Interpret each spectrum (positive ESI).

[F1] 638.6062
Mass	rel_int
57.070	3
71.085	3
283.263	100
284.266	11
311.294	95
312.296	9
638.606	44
Ion formula C40H80NO4+; adduct and structure open. (p = 0.95). Elutes at 8.1 min.
Annotated peaks: 283.263: C18H35O2+ | 311.294: C20H39O2+ | 638.606: C40H80NO4+ precursor

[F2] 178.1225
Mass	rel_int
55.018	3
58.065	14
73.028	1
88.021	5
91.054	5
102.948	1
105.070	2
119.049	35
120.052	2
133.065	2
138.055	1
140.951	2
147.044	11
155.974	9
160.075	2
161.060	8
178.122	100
Ion formula C11H16NO+; adduct and structure open. (p = 0.94). Elutes at 8.0 min.
Chance of each structure for C11H16NO [M]+: 29% trimethyl(phenacyl)azanium, C[N+](C)(C)CC(=O)c1ccccc1 | 6% (2-formylphenyl)methyl-trimethylazanium, C[N+](C)(C)Cc1ccccc1C=O | 65% none of these
Annotated peaks: 55.018: C3H3O+ (C8H13N lost) | 58.065: C3H8N+ (C8H8O lost) | 91.054: C7H7+ (C4H9NO lost) | 105.070: C8H9+ (C3H7NO lost) | 119.049: C8H7O+ (C3H9N lost) | 133.065: C9H9O+ (C2H7N lost) | 178.122: C11H16NO+ precursor

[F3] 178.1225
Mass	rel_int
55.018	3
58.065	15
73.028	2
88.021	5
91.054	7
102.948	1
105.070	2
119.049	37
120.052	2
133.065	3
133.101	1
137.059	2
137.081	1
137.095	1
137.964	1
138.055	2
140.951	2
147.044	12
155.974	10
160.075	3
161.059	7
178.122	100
Ion formula C11H16NO+; adduct and structure open. (p = 0.94). Elutes at 8.2 min.
Chance of each structure for C11H16NO [M]+: 29% trimethyl(phenacyl)azanium, C[N+](C)(C)CC(=O)c1ccccc1 | 6% (2-formylphenyl)methyl-trimethylazanium, C[N+](C)(C)Cc1ccccc1C=O | 65% none of these
Annotated peaks: 55.018: C3H3O+ (C8H13N lost) | 58.065: C3H8N+ (C8H8O lost) | 91.054: C7H7+ (C4H9NO lost) | 105.070: C8H9+ (C3H7NO lost) | 119.049: C8H7O+ (C3H9N lost) | 133.065: C9H9O+ (C2H7N lost) | 178.122: C11H16NO+ precursor

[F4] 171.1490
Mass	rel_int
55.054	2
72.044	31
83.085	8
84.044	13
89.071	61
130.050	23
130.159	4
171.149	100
Likely formula C9H18N2O ([M+H]+, ion C9H19N2O+). (p = 0.92). Elutes at 8.1 min.
Chance of each structure for C9H18N2O [M+H]+: 14% 3-Cyclohexyl-1,1-dimethylurea, CN(C)C(=O)NC1CCCCC1 | 86% none of these
Annotated peaks: 72.044: C3H6NO+ (C6H13N lost) | 83.085: C6H11+ (C3H8N2O lost) | 84.044: C4H6NO+ (C5H13N lost) | 89.071: C3H9N2O+ (C6H10 lost) | 171.149: C9H19N2O+ precursor

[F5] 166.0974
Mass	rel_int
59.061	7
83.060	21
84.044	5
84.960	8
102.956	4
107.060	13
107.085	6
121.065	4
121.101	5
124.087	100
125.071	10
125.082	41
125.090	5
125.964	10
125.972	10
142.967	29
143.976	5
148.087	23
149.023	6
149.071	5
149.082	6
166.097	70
Likely formula C8H11N3O ([M+H]+, ion C8H12N3O+). (p = 0.94). Elutes at 8.3 min.
Annotated peaks: 59.061: C2H7N2+ (C6H5NO lost) | 83.060: C4H7N2+ (C4H5NO lost) | 84.044: C4H6NO+ (C4H6N2 lost) | 107.060: C6H7N2+ (C2H5NO lost) | 124.087: C6H10N3+ (C2H2O lost) | 125.071: C6H9N2O+ (C2H3N lost) | 148.087: C8H10N3+ (H2O lost) | 149.071: C8H9N2O+ (NH3 lost) | 166.097: C8H12N3O+ precursor

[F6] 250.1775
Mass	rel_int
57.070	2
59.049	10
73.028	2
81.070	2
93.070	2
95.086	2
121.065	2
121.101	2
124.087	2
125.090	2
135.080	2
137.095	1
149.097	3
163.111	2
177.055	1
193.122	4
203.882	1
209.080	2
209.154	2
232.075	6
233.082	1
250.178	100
Ion formula C13H25NNaO2+; adduct and structure open. This ion alone may not settle the call. (p = 0.97). Elutes at 8.1 min.
Annotated peaks: 57.070: C4H9+ (C9H16NNaO2 lost) | 59.049: C3H7O+ (C10H18NNaO lost) | 73.028: C3H5O2+ (C10H20NNa lost) | 81.070: C6H9+ (C7H16NNaO2 lost) | 93.070: C7H9+ (C6H16NNaO2 lost) | 95.086: C7H11+ (C6H14NNaO2 lost) | 121.065: C8H9O+ (C5H16NNaO lost) | 121.101: C9H13+ (C4H12NNaO2 lost) | 135.080: C9H11O+ (C4H14NNaO lost) | 137.095: C9H13O+ (C4H12NNaO lost) | 149.097: C10H13O+ (C3H12NNaO lost) | 163.111: C11H15O+ (C2H10NNaO lost) | 209.154: C13H21O2+ (H4NNa lost) | 250.178: C13H25NNaO2+ precursor

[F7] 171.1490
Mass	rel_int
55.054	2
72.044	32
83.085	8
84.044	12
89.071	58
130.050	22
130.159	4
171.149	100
Likely formula C9H18N2O ([M+H]+, ion C9H19N2O+). (p = 0.92). Elutes at 8.5 min.
Chance of each structure for C9H18N2O [M+H]+: 14% 3-Cyclohexyl-1,1-dimethylurea, CN(C)C(=O)NC1CCCCC1 | 86% none of these
Annotated peaks: 72.044: C3H6NO+ (C6H13N lost) | 83.085: C6H11+ (C3H8N2O lost) | 84.044: C4H6NO+ (C5H13N lost) | 89.071: C3H9N2O+ (C6H10 lost) | 171.149: C9H19N2O+ precursor

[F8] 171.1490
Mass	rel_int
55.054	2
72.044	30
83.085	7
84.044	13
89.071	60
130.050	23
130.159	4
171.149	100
Likely formula C9H18N2O ([M+H]+, ion C9H19N2O+). (p = 0.92). Elutes at 8.3 min.
Chance of each structure for C9H18N2O [M+H]+: 14% 3-Cyclohexyl-1,1-dimethylurea, CN(C)C(=O)NC1CCCCC1 | 86% none of these
Annotated peaks: 72.044: C3H6NO+ (C6H13N lost) | 83.085: C6H11+ (C3H8N2O lost) | 84.044: C4H6NO+ (C5H13N lost) | 89.071: C3H9N2O+ (C6H10 lost) | 171.149: C9H19N2O+ precursor

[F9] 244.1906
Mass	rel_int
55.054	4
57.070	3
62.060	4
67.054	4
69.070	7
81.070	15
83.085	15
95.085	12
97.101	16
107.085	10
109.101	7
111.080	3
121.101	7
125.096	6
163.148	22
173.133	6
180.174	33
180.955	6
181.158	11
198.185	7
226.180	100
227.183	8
Likely formula C13H25NO3 ([M+H]+, ion C13H26NO3+). Likely class: Fatty Acyls. (p = 0.97). Elutes at 8.2 min.
Chance of each structure for C13H25NO3 [M+H]+: 21% 13-amino-13-oxotridecanoic acid, NC(=O)CCCCCCCCCCCC(=O)O (in silico) | 79% none of these
Annotated peaks: 69.070: C5H9+ (C8H17NO3 lost) | 81.070: C6H9+ (C7H17NO3 lost) | 83.085: C6H11+ (C7H15NO3 lost) | 95.085: C7H11+ (C6H15NO3 lost) | 97.101: C7H13+ (C6H13NO3 lost) | 107.085: C8H11+ (C5H15NO3 lost) | 109.101: C8H13+ (C5H13NO3 lost) | 121.101: C9H13+ (C4H13NO3 lost) | 125.096: C8H13O+ (C5H13NO2 lost) | 163.148: C12H19+ (CH7NO3 lost) | 173.133: C13H17+ (H9NO3 lost) | 180.174: C12H22N+ (CH2O2 + H2O lost) | 181.158: C12H21O+ (CH5NO2 lost) | 198.185: C12H24NO+ (CH2O2 lost) | 226.180: C13H24NO2+ (H2O lost)

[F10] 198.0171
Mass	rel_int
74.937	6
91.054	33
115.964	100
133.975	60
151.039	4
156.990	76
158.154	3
No confident match or formula. Elutes at 8.1 min.

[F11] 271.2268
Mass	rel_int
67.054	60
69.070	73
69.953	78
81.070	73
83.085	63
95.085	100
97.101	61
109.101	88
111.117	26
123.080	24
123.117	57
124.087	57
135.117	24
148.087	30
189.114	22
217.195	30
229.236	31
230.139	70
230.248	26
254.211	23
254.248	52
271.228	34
Ion formula C16H31O3+; adduct and structure open. (p = 0.97). Elutes at 8.4 min.
Annotated peaks: 67.054: C5H7+ | 69.070: C5H9+ | 81.070: C6H9+ (C10H22O3 lost) | 83.085: C6H11+ (C10H20O3 lost) | 95.085: C7H11+ (C9H20O3 lost) | 97.101: C7H13+ (C9H18O3 lost) | 109.101: C8H13+ (C8H18O3 lost) | 111.117: C8H15+ (C8H16O3 lost) | 123.080: C8H11O+ (C8H20O2 lost) | 123.117: C9H15+ (C7H16O3 lost) | 135.117: C10H15+ (C6H16O3 lost) | 217.195: C16H25+ (3 H2O lost) | 271.228: C16H31O3+ precursor

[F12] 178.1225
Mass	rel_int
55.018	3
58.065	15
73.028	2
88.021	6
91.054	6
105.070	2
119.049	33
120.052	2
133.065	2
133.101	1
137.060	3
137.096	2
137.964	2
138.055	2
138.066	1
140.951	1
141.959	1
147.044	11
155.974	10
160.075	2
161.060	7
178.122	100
Ion formula C11H16NO+; adduct and structure open. (p = 0.94). Elutes at 8.4 min.
Chance of each structure for C11H16NO [M]+: 29% trimethyl(phenacyl)azanium, C[N+](C)(C)CC(=O)c1ccccc1 | 6% (2-formylphenyl)methyl-trimethylazanium, C[N+](C)(C)Cc1ccccc1C=O | 65% none of these
Annotated peaks: 55.018: C3H3O+ (C8H13N lost) | 58.065: C3H8N+ (C8H8O lost) | 91.054: C7H7+ (C4H9NO lost) | 105.070: C8H9+ (C3H7NO lost) | 119.049: C8H7O+ (C3H9N lost) | 133.065: C9H9O+ (C2H7N lost) | 137.096: C9H13O+ (C2H3N lost) | 178.122: C11H16NO+ precursor

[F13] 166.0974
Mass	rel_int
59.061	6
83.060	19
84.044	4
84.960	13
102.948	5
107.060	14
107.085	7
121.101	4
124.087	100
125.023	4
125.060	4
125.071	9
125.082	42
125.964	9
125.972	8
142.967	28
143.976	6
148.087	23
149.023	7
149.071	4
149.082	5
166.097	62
Likely formula C8H11N3O ([M+H]+, ion C8H12N3O+). (p = 0.93). Elutes at 8.1 min.
Annotated peaks: 59.061: C2H7N2+ (C6H5NO lost) | 83.060: C4H7N2+ (C4H5NO lost) | 107.060: C6H7N2+ (C2H5NO lost) | 124.087: C6H10N3+ (C2H2O lost) | 125.071: C6H9N2O+ (C2H3N lost) | 148.087: C8H10N3+ (H2O lost) | 149.071: C8H9N2O+ (NH3 lost) | 166.097: C8H12N3O+ precursor

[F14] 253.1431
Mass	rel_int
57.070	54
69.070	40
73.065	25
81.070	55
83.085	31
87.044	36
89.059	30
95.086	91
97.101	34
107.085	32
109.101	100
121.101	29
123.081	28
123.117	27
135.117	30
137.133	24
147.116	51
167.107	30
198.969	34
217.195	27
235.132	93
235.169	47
Likely formula C14H20O4 ([M+H]+, ion C14H21O4+). (p = 0.91). Elutes at 8.3 min.
Annotated peaks: 57.070: C4H9+ (C10H12O4 lost) | 69.070: C5H9+ (C9H12O4 lost) | 73.065: C4H9O+ (C10H12O3 lost) | 81.070: C6H9+ (C8H12O4 lost) | 83.085: C6H11+ (C8H10O4 lost) | 87.044: C4H7O2+ (C10H14O2 lost) | 95.086: C7H11+ (C7H10O4 lost) | 97.101: C7H13+ (C7H8O4 lost) | 107.085: C8H11+ (C6H10O4 lost) | 109.101: C8H13+ (C6H8O4 lost) | 121.101: C9H13+ (C5H8O4 lost) | 123.081: C8H11O+ (C6H10O3 lost) | 123.117: C9H15+ (C5H6O4 lost) | 135.117: C10H15+ (C4H6O4 lost) | 137.133: C10H17+ (C4H4O4 lost) | 147.116: C11H15+ (C3H6O4 lost) | 167.107: C10H15O2+ (C4H6O2 lost) | 235.132: C14H19O3+ (H2O lost)

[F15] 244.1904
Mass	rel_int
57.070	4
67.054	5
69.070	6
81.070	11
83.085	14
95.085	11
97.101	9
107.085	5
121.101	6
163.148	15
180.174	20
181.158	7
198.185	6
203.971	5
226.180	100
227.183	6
Likely formula C13H25NO3 ([M+H]+, ion C13H26NO3+). Likely class: Fatty Acyls. (p = 0.96). Elutes at 8.0 min.
Chance of each structure for C13H25NO3 [M+H]+: 21% 13-amino-13-oxotridecanoic acid, NC(=O)CCCCCCCCCCCC(=O)O (in silico) | 79% none of these
Annotated peaks: 57.070: C4H9+ (C9H17NO3 lost) | 67.054: C5H7+ (C8H19NO3 lost) | 69.070: C5H9+ (C8H17NO3 lost) | 81.070: C6H9+ (C7H17NO3 lost) | 83.085: C6H11+ (C7H15NO3 lost) | 95.085: C7H11+ (C6H15NO3 lost) | 97.101: C7H13+ (C6H13NO3 lost) | 107.085: C8H11+ (C5H15NO3 lost) | 121.101: C9H13+ (C4H13NO3 lost) | 163.148: C12H19+ (CH7NO3 lost) | 180.174: C12H22N+ (CH2O2 + H2O lost) | 181.158: C12H21O+ (CH5NO2 lost) | 198.185: C12H24NO+ (CH2O2 lost) | 226.180: C13H24NO2+ (H2O lost)

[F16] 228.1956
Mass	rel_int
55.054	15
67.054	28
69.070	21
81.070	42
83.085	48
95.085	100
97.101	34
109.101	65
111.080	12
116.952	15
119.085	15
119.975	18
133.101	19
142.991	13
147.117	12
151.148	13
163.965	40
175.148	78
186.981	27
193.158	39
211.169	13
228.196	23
Ion formula C13H26NO2+; adduct and structure open. Likely class: Fatty Acyls. (p = 1.00). Elutes at 8.5 min.
Annotated peaks: 55.054: C4H7+ (C9H19NO2 lost) | 67.054: C5H7+ (C8H19NO2 lost) | 69.070: C5H9+ (C8H17NO2 lost) | 81.070: C6H9+ (C7H17NO2 lost) | 83.085: C6H11+ (C7H15NO2 lost) | 95.085: C7H11+ (C6H15NO2 lost) | 97.101: C7H13+ (C6H13NO2 lost) | 109.101: C8H13+ (C5H13NO2 lost) | 111.080: C7H11O+ (C6H15NO lost) | 119.085: C9H11+ (C4H15NO2 lost) | 133.101: C10H13+ (C3H13NO2 lost) | 147.117: C11H15+ (C2H11NO2 lost) | 151.148: C11H19+ (C2H7NO2 lost) | 175.148: C13H19+ (2 H2O + NH3 lost) | 193.158: C13H21O+ (H2O + NH3 lost) | 211.169: C13H23O2+ (NH3 lost) | 228.196: C13H26NO2+ precursor

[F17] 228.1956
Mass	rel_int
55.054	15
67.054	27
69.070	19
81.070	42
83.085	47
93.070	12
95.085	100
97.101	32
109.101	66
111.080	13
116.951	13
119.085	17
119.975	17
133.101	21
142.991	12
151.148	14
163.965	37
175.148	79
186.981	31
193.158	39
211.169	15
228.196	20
Ion formula C13H26NO2+; adduct and structure open. Likely class: Fatty Acyls. (p = 1.00). Elutes at 8.3 min.
Annotated peaks: 55.054: C4H7+ (C9H19NO2 lost) | 67.054: C5H7+ (C8H19NO2 lost) | 69.070: C5H9+ (C8H17NO2 lost) | 81.070: C6H9+ (C7H17NO2 lost) | 83.085: C6H11+ (C7H15NO2 lost) | 93.070: C7H9+ (C6H17NO2 lost) | 95.085: C7H11+ (C6H15NO2 lost) | 97.101: C7H13+ (C6H13NO2 lost) | 109.101: C8H13+ (C5H13NO2 lost) | 111.080: C7H11O+ (C6H15NO lost) | 119.085: C9H11+ (C4H15NO2 lost) | 133.101: C10H13+ (C3H13NO2 lost) | 151.148: C11H19+ (C2H7NO2 lost) | 175.148: C13H19+ (2 H2O + NH3 lost) | 193.158: C13H21O+ (H2O + NH3 lost) | 211.169: C13H23O2+ (NH3 lost) | 228.196: C13H26NO2+ precursor

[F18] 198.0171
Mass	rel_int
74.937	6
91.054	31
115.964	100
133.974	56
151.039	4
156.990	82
No annotation. Elutes at 8.3 min.

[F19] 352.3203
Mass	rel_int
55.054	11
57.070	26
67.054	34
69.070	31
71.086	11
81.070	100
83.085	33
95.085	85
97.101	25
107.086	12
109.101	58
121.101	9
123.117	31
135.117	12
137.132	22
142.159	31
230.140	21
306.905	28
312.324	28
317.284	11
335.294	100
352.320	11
Ion formula C22H42NO2+; adduct and structure open. (p = 1.00). Elutes at 8.5 min.
Annotated peaks: 55.054: C4H7+ | 57.070: C4H9+ | 67.054: C5H7+ | 69.070: C5H9+ | 71.086: C5H11+ | 81.070: C6H9+ | 83.085: C6H11+ | 95.085: C7H11+ | 97.101: C7H13+ | 107.086: C8H11+ | 109.101: C8H13+ | 121.101: C9H13+ | 123.117: C9H15+ | 135.117: C10H15+ | 137.132: C10H17+ | 317.284: C22H37O+ (H2O + NH3 lost) | 335.294: C22H39O2+ (NH3 lost) | 352.320: C22H42NO2+ precursor

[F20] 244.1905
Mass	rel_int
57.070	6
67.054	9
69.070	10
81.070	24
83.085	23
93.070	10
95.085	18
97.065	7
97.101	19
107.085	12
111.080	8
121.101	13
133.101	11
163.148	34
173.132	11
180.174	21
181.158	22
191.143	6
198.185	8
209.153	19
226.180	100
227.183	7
Ion formula C13H26NO3+; adduct and structure open. Likely class: Fatty Acyls. (p = 1.00). Elutes at 8.4 min.
Annotated peaks: 57.070: C4H9+ (C9H17NO3 lost) | 67.054: C5H7+ (C8H19NO3 lost) | 69.070: C5H9+ (C8H17NO3 lost) | 81.070: C6H9+ (C7H17NO3 lost) | 83.085: C6H11+ (C7H15NO3 lost) | 93.070: C7H9+ (C6H17NO3 lost) | 95.085: C7H11+ (C6H15NO3 lost) | 97.065: C6H9O+ (C7H17NO2 lost) | 97.101: C7H13+ (C6H13NO3 lost) | 107.085: C8H11+ (C5H15NO3 lost) | 111.080: C7H11O+ (C6H15NO2 lost) | 121.101: C9H13+ (C4H13NO3 lost) | 133.101: C10H13+ (C3H13NO3 lost) | 163.148: C12H19+ (CH7NO3 lost) | 173.132: C13H17+ (H9NO3 lost) | 180.174: C12H22N+ (CH2O2 + H2O lost) | 181.158: C12H21O+ (CH5NO2 lost) | 191.143: C13H19O+ (2 H2O + NH3 lost) | 198.185: C12H24NO+ (CH2O2 lost) | 209.153: C13H21O2+ (H2O + NH3 lost) | 226.180: C13H24NO2+ (H2O lost)

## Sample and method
Instrument: Q Exactive
Method: C18 positive ESI Q Exactive Plus
Run type: blank
Title: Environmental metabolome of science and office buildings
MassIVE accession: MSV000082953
